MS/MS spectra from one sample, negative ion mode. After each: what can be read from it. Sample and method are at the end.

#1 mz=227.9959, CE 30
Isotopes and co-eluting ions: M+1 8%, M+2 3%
79.956 | 20
80.964 | 10 "HO3S-"
146.023 | 2
148.039 | 94 "C8H6NO2- loss of SO3"
227.996 | 100 "C8H6NO5S- (precursor)"
Interpretation: Likely formula C8H7NO5S ([M-H]-, ion C8H6NO5S-). Eluted at 2.1 min.
Possible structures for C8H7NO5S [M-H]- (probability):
(2-oxo-1,3-dihydroindol-5-yl) hydrogen sulfate, O=C1Cc2cc(OS(=O)(=O)O)ccc2N1 24%
(5-hydroxy-1H-indol-6-yl) hydrogen sulfate, O=S(=O)(O)Oc1cc2[nH]ccc2cc1O 6%
5,6-dihydroxyindole-1-sulfonic acid, O=S(=O)(O)n1ccc2cc(O)c(O)cc21 5%
other 65%

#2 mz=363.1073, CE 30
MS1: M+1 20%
78.931 | 4
123.043 | 9 "C7H7O2-"
150.031 | 34
152.010 | 17
165.054 | 100 "C9H9O3-"
167.033 | 61 "C8H7O4-"
195.065 | 35 "C10H11O4-"
234.900 | 4
256.073 | 7
315.086 | 23 "C17H15O6- loss of CH4O2"
316.856 | 4
Interpretation: Ion formula C18H19O8-; adduct and structure open. Eluted at 2.1 min.

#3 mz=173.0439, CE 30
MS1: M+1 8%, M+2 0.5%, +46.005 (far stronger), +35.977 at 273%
59.012 | 3
60.992 | 5 "CHO3-"
67.017 | 25 "C4H3O-"
69.033 | 3
71.012 | 7 "C3H3O2-"
93.033 | 100 "C6H5O- loss of CH4O4"
99.007 | 3
111.043 | 13 "C6H7O2- loss of CH2O3"
173.044 | 16 "C7H9O5- (precursor)"
Interpretation: Ion formula C7H9O5-; adduct and structure open. Eluted at 2.1 min.

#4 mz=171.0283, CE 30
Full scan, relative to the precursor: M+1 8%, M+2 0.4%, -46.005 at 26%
65.038 | 14 "C5H5-"
83.049 | 27 "C5H7O- loss of C2O4"
99.044 | 4 "C5H7O2- loss of C2O3"
109.028 | 16 "C6H5O2- loss of CH2O3"
127.038 | 80 "C6H7O3- loss of CO2"
127.075 | 3
134.864 | 5
136.861 | 5
153.018 | 33 "C7H5O4- loss of H2O"
171.029 | 100 "C7H7O5- (precursor)"
Interpretation: Ion formula C7H7O5-; adduct and structure open. Eluted at 2.1 min.

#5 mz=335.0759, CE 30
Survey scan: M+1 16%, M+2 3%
93.033 | 4
133.028 | 3
135.044 | 19 "C8H7O2-"
137.023 | 3
161.023 | 100 "C9H5O3-"
173.044 | 10 "C7H9O5-"
179.033 | 15 "C9H7O4-"
335.076 | 63 "C16H15O8- (precursor)"
Interpretation: Ion formula probably C16H15O8-. Eluted at 2.2 min.

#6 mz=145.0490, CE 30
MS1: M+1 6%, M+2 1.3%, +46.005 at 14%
83.048 | 65 "C5H7O- loss of CH2O3"
101.059 | 100 "C5H9O2- loss of CO2"
115.919 | 45
145.049 | 22 "C6H9O4- (precursor)"
Interpretation: Ion formula C6H9O4-; adduct and structure open. Likely class: Fatty Acyls. Eluted at 2.2 min.

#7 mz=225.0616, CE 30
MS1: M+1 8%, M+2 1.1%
72.044 | 8 "C3H6NO-"
98.034 | 3
127.050 | 39 "C5H7N2O2- loss of C3H2N2O2"
140.045 | 18 "C5H6N3O2- loss of C3H3NO2"
154.061 | 35 "C6H8N3O2- loss of C2HNO2"
183.051 | 3
197.066 | 100 "C7H9N4O3- loss of CO"
225.061 | 14 "C8H9N4O4- (precursor)"
Interpretation: Ion formula C8H9N4O4-; adduct and structure open. Likely class: Organonitrogen compounds. Eluted at 2.3 min.

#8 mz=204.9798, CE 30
61.987 | 11
67.892 | 2
79.956 | 12
80.964 | 15 "HO3S-"
97.028 | 11 "C5H5O2-"
99.007 | 3
99.924 | 20
115.919 | 5
116.927 | 4
125.023 | 100 "C6H5O3- loss of SO3"
134.156 | 2
161.060 | 3
204.980 | 38 "C6H5O6S- (precursor)"
Interpretation: Ion formula C6H5O6S-; adduct and structure open. Eluted at 2.3 min.

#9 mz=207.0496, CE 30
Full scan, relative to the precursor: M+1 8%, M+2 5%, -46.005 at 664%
59.012 | 9 "C2H3O2-"
71.012 | 6 "C3H3O2-"
71.089 | 4
85.028 | 20 "C4H5O2-"
89.023 | 7 "C3H5O3-"
97.028 | 4 "C5H5O2-"
131.033 | 20 "C5H7O4- loss of C2H4O3"
161.044 | 100 "C6H9O5- loss of CH2O2"
165.074 | 21
187.041 | 18
Interpretation: Ion formula C7H11O7-; adduct and structure open. Eluted at 2.5 min.

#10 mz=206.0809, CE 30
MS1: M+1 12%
58.028 | 25 "C2H4NO-"
70.028 | 12 "C3H4NO-"
91.054 | 13 "C7H7-"
147.043 | 29 "C9H7O2- loss of C2H5NO"
164.070 | 100 "C9H10NO2- loss of C2H2O"
206.081 | 38 "C11H12NO3- (precursor)"
Interpretation: Level 2: N-acetylphenylalanine | C11H13NO3 | [M-H]- | CC(=O)NC(Cc1ccccc1)C(=O)O. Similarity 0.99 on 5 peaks. Eluted at 2.6 min.

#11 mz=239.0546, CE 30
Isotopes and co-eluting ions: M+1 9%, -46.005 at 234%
59.012 | 4 "C2H3O2-"
96.959 | 11
108.118 | 3
125.022 | 4 "C6H5O3-"
137.023 | 4 "C7H5O3-"
151.039 | 4 "C8H7O3- loss of C3H4O3"
151.075 | 12 "C9H11O2- loss of C2O4"
153.054 | 17 "C8H9O3- loss of C3H2O3"
159.102 | 7
177.054 | 5 "C10H9O3- loss of CH2O3"
179.033 | 32 "C9H7O4- loss of C2H4O2"
183.785 | 3
195.065 | 5 "C10H11O4- loss of CO2"
197.044 | 43 "C9H9O5- loss of C2H2O"
219.048 | 3
223.028 | 3
239.056 | 100 "C11H11O6- (precursor)"
Interpretation: Ion formula C11H11O6-; adduct and structure open. Eluted at 2.6 min.

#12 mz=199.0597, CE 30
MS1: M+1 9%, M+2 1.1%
59.012 | 71 "C2H3O2-"
69.033 | 26 "C4H5O-"
85.028 | 37 "C4H5O2-"
95.049 | 15 "C6H7O-"
111.007 | 19 "C5H3O3- loss of C4H8O2"
111.080 | 100 "C7H11O- loss of C2O4"
121.028 | 4
127.075 | 8 "C7H11O2- loss of C2O3"
137.059 | 4
155.070 | 39 "C8H11O3- loss of CO2"
181.050 | 3
199.060 | 45 "C9H11O5- (precursor)"
Interpretation: Ion formula probably C9H11O5-. Eluted at 2.6 min.

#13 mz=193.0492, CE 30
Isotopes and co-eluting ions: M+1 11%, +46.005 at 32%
83.012 | 4 "C4H3O2-"
137.059 | 1 "C8H9O2- loss of C2O2"
149.060 | 1 "C9H9O2- loss of CO2"
165.054 | 2 "C9H9O3- loss of CO"
175.038 | 5 "C10H7O3- loss of H2O"
193.049 | 100 "C10H9O4- (precursor)"
Interpretation: Likely formula C10H10O4 ([M-H]-, ion C10H9O4-). Eluted at 2.6 min.

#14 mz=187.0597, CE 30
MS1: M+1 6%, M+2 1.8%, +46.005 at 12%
59.012 | 26 "C2H3O2-"
71.013 | 5 "C3H3O2-"
71.049 | 13 "C4H7O-"
73.028 | 42 "C3H5O2-"
99.924 | 8
115.038 | 53 "C5H7O3- loss of C3H4O2"
115.919 | 6
125.059 | 47 "C7H9O2- loss of CH2O3"
125.095 | 6
143.069 | 100 "C7H11O3- loss of CO2"
151.038 | 7 "C8H7O3- loss of 2 H2O"
169.050 | 30 "C8H9O4- loss of H2O"
187.060 | 90 "C8H11O5- (precursor)"
Interpretation: Likely formula C8H12O5 ([M-H]-, ion C8H11O5-). Eluted at 2.7 min.

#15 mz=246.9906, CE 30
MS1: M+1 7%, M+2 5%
79.956 | 4
96.959 | 8 "HO4S-"
123.043 | 7 "C7H7O2-"
152.010 | 16
167.033 | 100 "C8H7O4- loss of SO3"
203.001 | 3 "C7H7O5S- loss of CO2"
246.991 | 16 "C8H7O7S- (precursor)"
Interpretation: [M-H]-, C8H8O7S, COc1cc(C(=O)O)ccc1OS(=O)(=O)O, vanillic acid sulfateacid lactone [level 2] Ambiguous: 5-Methoxysalicylic acid sulfate (COc1ccc(OS(=O)(=O)O)c(C(=O)O)c1) fits too. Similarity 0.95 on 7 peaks. Eluted at 2.7 min.

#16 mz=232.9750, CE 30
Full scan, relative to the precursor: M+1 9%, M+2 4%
96.958 | 5 "HO4S-"
100.924 | 3
109.028 | 17 "C6H5O2-"
153.018 | 100 "C7H5O4- loss of SO3"
188.941 | 2
188.984 | 3
232.975 | 15 "C7H5O7S- (precursor)"
Interpretation: Likely formula C7H6O7S ([M-H]-, ion C7H5O7S-). Likely class: Organic sulfuric acids and derivatives. Eluted at 2.8 min.
Possible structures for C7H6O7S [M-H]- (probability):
3,5-Dihydroxybenzoic acid sulfate, O=C(O)c1cc(O)cc(OS(=O)(=O)O)c1 37%
4-Hydroxy-3-(sulfooxy)benzoic acid, O=C(O)c1ccc(O)c(OS(=O)(=O)O)c1 5%
O=C(O)c1ccc(OS(=O)(=O)O)c(O)c1 4%
other 54%

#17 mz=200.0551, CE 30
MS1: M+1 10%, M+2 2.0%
138.055 | 3 "C7H8NO2- loss of CH2O3"
139.038 | 50 "C7H7O3- loss of CH3NO2"
156.064 | 5 "C7H10NO3- loss of CO2"
162.837 | 5
164.834 | 3
182.044 | 10 "C8H8NO4- loss of H2O"
200.055 | 100 "C8H10NO5- (precursor)"
Interpretation: Likely formula C8H11NO5 ([M-H]-, ion C8H10NO5-). Eluted at 2.9 min.

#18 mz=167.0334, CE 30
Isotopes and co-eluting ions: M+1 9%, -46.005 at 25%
62.052 | 2
81.033 | 10 "C5H5O- loss of C3H2O3"
95.049 | 27 "C6H7O- loss of C2O3"
97.028 | 30 "C5H5O2- loss of C3H2O2"
108.020 | 3
109.028 | 19 "C6H5O2- loss of C2H2O2"
111.044 | 4 "C6H7O2- loss of C2O2"
120.091 | 2
123.008 | 4
123.044 | 74 "C7H7O2- loss of CO2"
124.015 | 5
125.023 | 33 "C6H5O3- loss of C2H2O"
132.866 | 25
137.023 | 11 "C7H5O3- loss of CH2O"
139.038 | 5 "C7H7O3- loss of CO"
149.023 | 4 "C8H5O3- loss of H2O"
167.034 | 100 "C8H7O4- (precursor)"
Interpretation: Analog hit: patulin | O=C1C=C2C(=CCOC2O)O1 | [M-H]- | delta +14.0157 | +CH2. 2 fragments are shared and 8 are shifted. Formula C8H8O4, [M-H]-. The scaffold is a hypothesis. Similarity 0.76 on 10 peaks. Eluted at 2.9 min.

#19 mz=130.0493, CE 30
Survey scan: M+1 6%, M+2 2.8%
58.028 | 100 "C2H4NO- loss of C3H4O2"
87.043 | 27 "C4H7O2- loss of HNCO"
88.039 | 60 "C3H6NO2- loss of C2H2O"
112.989 | 5
130.049 | 6 "C5H8NO3- (precursor)"
Interpretation: Likely formula C5H9NO3 ([M-H]-, ion C5H8NO3-). Likely class: Carboxylic acids and derivatives. Eluted at 2.9 min.
Possible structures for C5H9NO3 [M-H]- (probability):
N-Acetyl-beta-alanine, CC(=O)NCCC(=O)O 43%
N-acetylalanine, CC(=O)NC(C)C(=O)O 9%
other 48%

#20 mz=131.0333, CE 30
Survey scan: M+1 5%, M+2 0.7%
69.033 | 12 "C4H5O- loss of CH2O3"
87.043 | 100 "C4H7O2- loss of CO2"
113.023 | 7 "C5H5O3- loss of H2O"
131.033 | 16 "C5H7O4- (precursor)"
Interpretation: Ion formula C5H7O4-; adduct and structure open. Eluted at 2.9 min.

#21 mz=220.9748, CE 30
75.007 | 4 "C2H3O3-"
80.963 | 5 "HO3S-"
85.028 | 2
109.028 | 8
139.002 | 9
141.018 | 100 "C6H5O4- loss of SO3"
145.028 | 8
153.015 | 3
177.054 | 36
220.975 | 54 "C6H5O7S- (precursor)"
Interpretation: Likely formula C6H6O7S ([M-H]-, ion C6H5O7S-). Eluted at 2.9 min.
Possible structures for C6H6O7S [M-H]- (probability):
O=S(=O)(O)Oc1cc(O)c(O)c(O)c1 (in silico) 4%
O=S(=O)(O)Oc1ccc(O)c(O)c1O (in silico) 4%
(2,4,6-trihydroxyphenyl) hydrogen sulfate, O=S(=O)(O)Oc1c(O)cc(O)cc1O (in silico) 3%
other 89%

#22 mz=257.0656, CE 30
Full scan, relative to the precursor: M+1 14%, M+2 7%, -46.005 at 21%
93.069 | 3
95.049 | 22 "C6H7O-"
109.064 | 3
125.024 | 2
137.023 | 4
137.059 | 100 "C8H9O2-"
139.039 | 5 "C7H7O3-"
181.049 | 3
197.045 | 3
257.066 | 6 "C11H13O7- (precursor)"
Interpretation: Ion formula C11H13O7-; adduct and structure open. Eluted at 2.9 min.

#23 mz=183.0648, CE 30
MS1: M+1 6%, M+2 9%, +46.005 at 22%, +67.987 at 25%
68.994 | 1
82.029 | 1
94.092 | 1
97.027 | 2 "C5H5O2- loss of C4H6O2"
112.984 | 3
124.015 | 3
127.038 | 2 "C6H7O3- loss of C3H4O"
139.075 | 3 "C8H11O2- loss of CO2"
165.055 | 3 "C9H9O3- loss of H2O"
183.065 | 100 "C9H11O4- (precursor)"
Interpretation: Ion formula C9H11O4-; adduct and structure open. Eluted at 3.0 min.

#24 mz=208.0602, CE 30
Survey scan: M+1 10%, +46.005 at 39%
52.017 | 1
79.017 | 29 "C5H3O-"
84.044 | 16 "C4H6NO-"
136.074 | 1
137.042 | 1
164.070 | 6 "C9H10NO2- loss of CO2"
198.985 | 3
208.060 | 100 "C10H10NO4- (precursor)"
Interpretation: Ion formula probably C10H10NO4-. Eluted at 3.0 min.
Possible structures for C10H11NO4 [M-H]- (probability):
CN1CC23C=CC(O2)C(C(=O)O)C3C1=O 12%
1-(furan-2-ylmethyl)-5-oxopyrrolidine-2-carboxylic acid, O=C(O)C1CCC(=O)N1Cc1ccco1 8%
other 80%

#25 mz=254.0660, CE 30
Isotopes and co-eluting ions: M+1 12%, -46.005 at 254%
125.023 | 3 "C6H5O3-"
128.034 | 33 "C5H6NO3-"
168.064 | 2 "C8H10NO3- loss of C3H2O3"
182.080 | 9 "C9H12NO3- loss of C2O3"
210.076 | 23 "C10H12NO4- loss of CO2"
226.071 | 2 "C10H12NO5- loss of CO"
235.807 | 1
254.066 | 100 "C11H12NO6- (precursor)"
Interpretation: Ion formula C11H12NO6-; adduct and structure open. Likely class: Carboxylic acids and derivatives. Eluted at 3.0 min.

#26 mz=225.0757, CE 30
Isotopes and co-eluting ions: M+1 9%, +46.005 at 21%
59.012 | 19 "C2H3O2-"
95.048 | 4 "C6H7O-"
109.028 | 4 "C6H5O2-"
119.048 | 2 "C8H7O-"
125.059 | 10 "C7H9O2-"
137.059 | 13 "C8H9O2- loss of C3H4O3"
139.038 | 7 "C7H7O3- loss of C4H6O2"
139.074 | 2 "C8H11O2- loss of C3H2O3"
151.075 | 13 "C9H11O2- loss of C2H2O3"
154.024 | 3
163.074 | 4 "C10H11O2- loss of CH2O3"
165.017 | 9 "C8H5O4- loss of C3H8O"
169.049 | 11 "C8H9O4- loss of C3H4O"
181.049 | 12 "C9H9O4- loss of C2H4O"
181.085 | 10 "C10H13O3- loss of CO2"
183.028 | 8 "C8H7O5- loss of C3H6"
183.065 | 24 "C9H11O4- loss of C2H2O"
225.075 | 100 "C11H13O5- (precursor)"
Interpretation: Likely formula C11H14O5 ([M-H]-, ion C11H13O5-). Eluted at 3.0 min.

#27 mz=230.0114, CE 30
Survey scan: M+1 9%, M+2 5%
79.956 | 28
80.964 | 2
82.028 | 2
96.044 | 12 "C5H6NO-"
97.930 | 2
108.044 | 15 "C6H6NO-"
113.925 | 2
114.000 | 35 "C4H4NOS-"
142.032 | 79 "C6H8NOS- loss of C2O4"
150.054 | 83 "C8H8NO2- loss of SO3"
180.065 | 4
186.022 | 28 "C7H8NO3S- loss of CO2"
190.037 | 8
230.012 | 100 "C8H8NO5S- (precursor)"
Interpretation: Likely formula C8H9NO5S ([M-H]-, ion C8H8NO5S-). Eluted at 3.0 min.
Possible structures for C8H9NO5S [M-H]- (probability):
Paracetamol sulfate, CC(=O)Nc1ccc(OS(=O)(=O)O)cc1 30%
O=C(O)C1CSC2(C(=O)O)CCC(=O)N12 4%
other 66%

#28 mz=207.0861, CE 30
50.077 | 4
59.012 | 28 "C2H3O2-"
71.012 | 30 "C3H3O2-"
73.028 | 24 "C3H5O2-"
79.076 | 6
85.028 | 37 "C4H5O2-"
89.023 | 7 "C3H5O3-"
97.028 | 19 "C5H5O2-"
101.023 | 72 "C4H5O3-"
113.023 | 20 "C5H5O3- loss of C3H10O3"
125.870 | 5
131.034 | 35 "C5H7O4- loss of C3H8O2"
161.044 | 40 "C6H9O5- loss of C2H6O"
163.039 | 4
163.060 | 100 "C6H11O5- loss of C2H4O"
207.086 | 20 "C8H15O6- (precursor)"
Interpretation: Likely formula C8H16O6 ([M-H]-, ion C8H15O6-). Eluted at 3.1 min.
Possible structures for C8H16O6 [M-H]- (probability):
6-ethenoxyhexane-1,2,3,4,5-pentol, C=COCC(O)C(O)C(O)C(O)CO 44%
CC1OCC(O)C(C(O)C(O)CO)O1 4%
1-(1,3-dioxolan-2-yl)pentane-1,2,3,4-tetrol, CC(O)C(O)C(O)C(O)C1OCCO1 3%
other 49%

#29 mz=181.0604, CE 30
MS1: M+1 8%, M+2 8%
59.012 | 28 "C2H3O2-"
66.033 | 52 "C4H4N-"
71.012 | 64 "C3H3O2-"
73.028 | 6 "C3H5O2-"
80.047 | 5
88.039 | 86 "C3H6NO2- loss of C5H3NO"
89.023 | 14 "C3H5O3- loss of C5H4N2"
101.023 | 29 "C4H5O3- loss of C4H4N2"
109.039 | 6 "C5H5N2O- loss of C3H4O2"
114.018 | 67 "C4H4NO3- loss of C4H5N"
137.049 | 6
137.059 | 20
137.070 | 100 "C7H9N2O- loss of CO2"
163.062 | 6
181.058 | 9 "C8H9N2O3- (precursor)"
Interpretation: Likely formula C8H10N2O3 ([M-H]-, ion C8H9N2O3-). Eluted at 3.1 min.
Possible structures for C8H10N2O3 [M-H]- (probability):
2-(1H-pyrrole-2-carbonylamino)propanoic acid, CC(NC(=O)c1ccc[nH]1)C(=O)O 6%
2-(1H-pyrrole-3-carbonylamino)propanoic acid, CC(NC(=O)c1cc[nH]c1)C(=O)O (in silico) 4%
other 90%

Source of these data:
Species: Homo sapiens
Instrument: Thermo Q Exactive Plus Orbitrap
This injection: method: HILIC, negative mode; material: jejunum lumen supernatant; time: time point 8; factor: Time point 8
Study: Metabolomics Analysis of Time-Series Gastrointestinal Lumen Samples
